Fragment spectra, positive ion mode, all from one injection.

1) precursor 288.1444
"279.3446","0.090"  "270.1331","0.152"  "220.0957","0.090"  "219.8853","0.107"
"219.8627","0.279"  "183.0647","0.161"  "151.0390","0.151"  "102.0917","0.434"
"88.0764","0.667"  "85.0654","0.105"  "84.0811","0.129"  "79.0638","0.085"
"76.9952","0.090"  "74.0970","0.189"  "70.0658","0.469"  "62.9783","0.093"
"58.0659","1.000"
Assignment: Ion formula C13H22NO6+; adduct and structure open. Estimated probability 0.93. Elutes at 1.4 min.
Peak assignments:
  58.0659 C3H8N+
  70.0658 C4H8N+
  74.0970 C4H12N+
  84.0811 C5H10N+
  85.0654 C5H9O+
  88.0764 C4H10NO+
  102.0917 C5H12NO+
  151.0390 C8H7O3+

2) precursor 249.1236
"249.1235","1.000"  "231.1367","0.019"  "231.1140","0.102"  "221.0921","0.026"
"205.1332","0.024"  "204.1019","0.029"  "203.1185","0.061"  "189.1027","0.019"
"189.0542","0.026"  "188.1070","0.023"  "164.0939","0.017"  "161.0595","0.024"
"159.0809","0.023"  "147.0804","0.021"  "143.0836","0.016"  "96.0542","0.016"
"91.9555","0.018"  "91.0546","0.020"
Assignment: Ion formula C13H17N2O3+; adduct and structure open. Estimated probability 0.94. Elutes at 1.2 min.
Peak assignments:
  91.0546 C7H7+
  147.0804 C10H11O+
  159.0809 C11H11O+ (C2H6N2O2 lost)
  161.0595 C10H9O2+ (C3H8N2O lost)
  188.1070 C12H14NO+ (CH3NO2 lost)
  189.1027 C11H13N2O+ (C2H4O2 lost)
  203.1185 C12H15N2O+ (CH2O2 lost)
  204.1019 C12H14NO2+ (CH3NO lost)
  221.0921 C11H13N2O3+ (C2H4 lost)
  231.1140 C13H15N2O2+ (H2O lost)
  249.1235 C13H17N2O3+ precursor

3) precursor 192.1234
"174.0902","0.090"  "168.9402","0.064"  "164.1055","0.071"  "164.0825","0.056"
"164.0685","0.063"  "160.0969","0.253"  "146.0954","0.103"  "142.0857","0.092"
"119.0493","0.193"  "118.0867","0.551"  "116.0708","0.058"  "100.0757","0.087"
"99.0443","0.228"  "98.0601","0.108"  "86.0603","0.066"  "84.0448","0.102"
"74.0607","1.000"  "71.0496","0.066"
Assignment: Ion formula C8H18NO4+; adduct and structure open. Estimated probability 1.00. Elutes at 0.8 min.
Peak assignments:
  71.0496 C4H7O+
  74.0607 C3H8NO+
  84.0448 C4H6NO+
  86.0603 C4H8NO+
  98.0601 C5H8NO+ (C3H10O3 lost)
  99.0443 C5H7O2+ (C3H11NO2 lost)
  100.0757 C5H10NO+ (C3H8O3 lost)
  116.0708 C5H10NO2+ (C3H8O2 lost)
  118.0867 C5H12NO2+ (C3H6O2 lost)
  160.0969 C7H14NO3+ (CH4O lost)
Ranked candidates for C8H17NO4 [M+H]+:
  5-amino-4,6-dimethoxy-2-methyloxan-3-ol, COC1OC(C)C(O)C(OC)C1N: 9%
  4-amino-2-methoxy-4,6-dimethyloxane-3,5-diol, COC1OC(C)C(O)C(C)(N)C1O (in silico): 7%
  5-amino-2,3-dimethoxy-6-methyloxan-4-ol, COC1OC(C)C(N)C(O)C1OC: 6%
  2-methoxy-6-methyl-4-(methylamino)oxane-3,5-diol, CNC1C(O)C(C)OC(OC)C1O (in silico): 3%
  other: 75%

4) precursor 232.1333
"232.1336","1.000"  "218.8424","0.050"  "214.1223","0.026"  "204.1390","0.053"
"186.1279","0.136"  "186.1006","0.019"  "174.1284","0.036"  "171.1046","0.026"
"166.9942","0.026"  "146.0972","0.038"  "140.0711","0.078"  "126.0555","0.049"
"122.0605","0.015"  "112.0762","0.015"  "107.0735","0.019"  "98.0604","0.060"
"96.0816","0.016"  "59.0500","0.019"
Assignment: Ion formula C14H18NO2+; adduct and structure open. Estimated probability 1.00. Elutes at 2.0 min.
Peak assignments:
  59.0500 C3H7O+
  96.0816 C6H10N+
  98.0604 C5H8NO+
  107.0735 C7H9N+•
  112.0762 C6H10NO+
  122.0605 C7H8NO+
  126.0555 C6H8NO2+
  140.0711 C7H10NO2+ (C7H8 lost)
  146.0972 C10H12N+ (C4H6O2 lost)
  171.1046 C12H13N+•
  174.1284 C12H16N+ (C2H2O2 lost)
  186.1279 C13H16N+ (CH2O2 lost)
  204.1390 C13H18NO+ (CO lost)
  232.1336 C14H18NO2+ precursor

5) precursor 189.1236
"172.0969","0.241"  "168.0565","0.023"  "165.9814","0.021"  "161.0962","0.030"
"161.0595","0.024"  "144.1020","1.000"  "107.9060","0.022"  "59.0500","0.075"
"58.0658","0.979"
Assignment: Ion formula C8H17N2O3+; adduct and structure open. Class: Carboxylic acids and derivatives. Estimated probability 1.00. Elutes at 1.1 min.
Peak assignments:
  58.0658 C3H8N+
  59.0500 C3H7O+
  144.1020 C7H14NO2+ (CH3NO lost)
  172.0969 C8H14NO3+ (NH3 lost)

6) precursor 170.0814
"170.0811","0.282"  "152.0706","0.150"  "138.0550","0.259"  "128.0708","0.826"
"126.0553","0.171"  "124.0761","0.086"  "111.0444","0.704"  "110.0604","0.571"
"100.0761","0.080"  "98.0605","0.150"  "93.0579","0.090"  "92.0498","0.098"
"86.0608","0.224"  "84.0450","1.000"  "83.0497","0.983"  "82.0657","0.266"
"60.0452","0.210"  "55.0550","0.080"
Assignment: Ion formula C8H12NO3+; adduct and structure open. May be an in-source fragment. Estimated probability 1.00. Elutes at 1.4 min.
Peak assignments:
  55.0550 C4H7+
  60.0452 C2H6NO+
  82.0657 C5H8N+ (C3H4O3 lost)
  83.0497 C5H7O+ (C3H5NO2 lost)
  84.0450 C4H6NO+ (C4H6O2 lost)
  86.0608 C4H8NO+ (C4H4O2 lost)
  92.0498 C6H6N+ (C2H6O3 lost)
  98.0605 C5H8NO+ (C3H4O2 lost)
  100.0761 C5H10NO+ (C3H2O2 lost)
  110.0604 C6H8NO+ (C2H4O2 lost)
  111.0444 C6H7O2+ (C2H5NO lost)
  124.0761 C7H10NO+ (CH2O2 lost)
  126.0553 C6H8NO2+ (C2H4O lost)
  128.0708 C6H10NO2+ (C2H2O lost)
  138.0550 C7H8NO2+ (CH4O lost)
  152.0706 C8H10NO2+ (H2O lost)
  170.0811 C8H12NO3+ precursor

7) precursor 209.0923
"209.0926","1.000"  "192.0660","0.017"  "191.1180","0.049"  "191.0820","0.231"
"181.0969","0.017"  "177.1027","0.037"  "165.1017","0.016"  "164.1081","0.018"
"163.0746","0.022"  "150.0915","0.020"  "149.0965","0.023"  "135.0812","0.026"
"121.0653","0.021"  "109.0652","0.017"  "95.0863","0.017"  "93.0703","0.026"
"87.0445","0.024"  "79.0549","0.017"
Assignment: Ion formula C10H13N2O3+; adduct and structure open. Estimated probability 1.00. Elutes at 1.3 min.
Peak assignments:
  79.0549 C6H7+
  87.0445 C4H7O2+
  93.0703 C7H9+
  95.0863 C7H11+
  109.0652 C7H9O+
  121.0653 C8H9O+ (C2H4N2O2 lost)
  135.0812 C9H11O+ (CH2N2O2 lost)
  150.0915 C9H12NO+ (CHNO2 lost)
  181.0969 C9H13N2O2+ (CO lost)
  191.0820 C10H11N2O2+ (H2O lost)
  192.0660 C10H10NO3+ (NH3 lost)
  209.0926 C10H13N2O3+ precursor
Ranked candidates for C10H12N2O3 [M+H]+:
  Allobarbital, C=CCC1(CC=C)C(=O)NC(=O)NC1=O: 36%
  other: 64%

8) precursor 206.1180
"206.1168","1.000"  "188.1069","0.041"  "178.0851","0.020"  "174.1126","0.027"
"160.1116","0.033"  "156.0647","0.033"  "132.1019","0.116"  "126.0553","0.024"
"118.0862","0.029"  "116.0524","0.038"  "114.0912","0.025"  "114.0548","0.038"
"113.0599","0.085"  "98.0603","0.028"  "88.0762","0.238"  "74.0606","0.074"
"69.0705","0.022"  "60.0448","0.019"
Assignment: Ion formula C12H16NO2+; adduct and structure open. Estimated probability 0.92. Elutes at 0.9 min.
Peak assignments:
  60.0448 C2H6NO+
  69.0705 C5H9+
  74.0606 C3H8NO+
  88.0762 C4H10NO+
  98.0603 C5H8NO+
  113.0599 C6H9O2+ (C6H7N lost)
  114.0548 C5H8NO2+ (C7H8 lost)
  114.0912 C6H12NO+ (C6H4O lost)
  118.0862 C5H12NO2+ (C7H4 lost)
  126.0553 C6H8NO2+ (C6H8 lost)
  160.1116 C11H14N+ (CH2O2 lost)
  188.1069 C12H14NO+ (H2O lost)
  206.1168 C12H16NO2+ precursor

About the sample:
Source given for the study: environmental samples
Mass spectrometer: Q Exactive HF
Preparation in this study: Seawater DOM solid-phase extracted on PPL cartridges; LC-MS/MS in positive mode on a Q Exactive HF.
Sample metadata: method: LC-MS/MS positive mode, Q Exactive HF; extract: PPL solid-phase extraction; setting: ocean cast 12; material: seawater dissolved organic matter
Dataset: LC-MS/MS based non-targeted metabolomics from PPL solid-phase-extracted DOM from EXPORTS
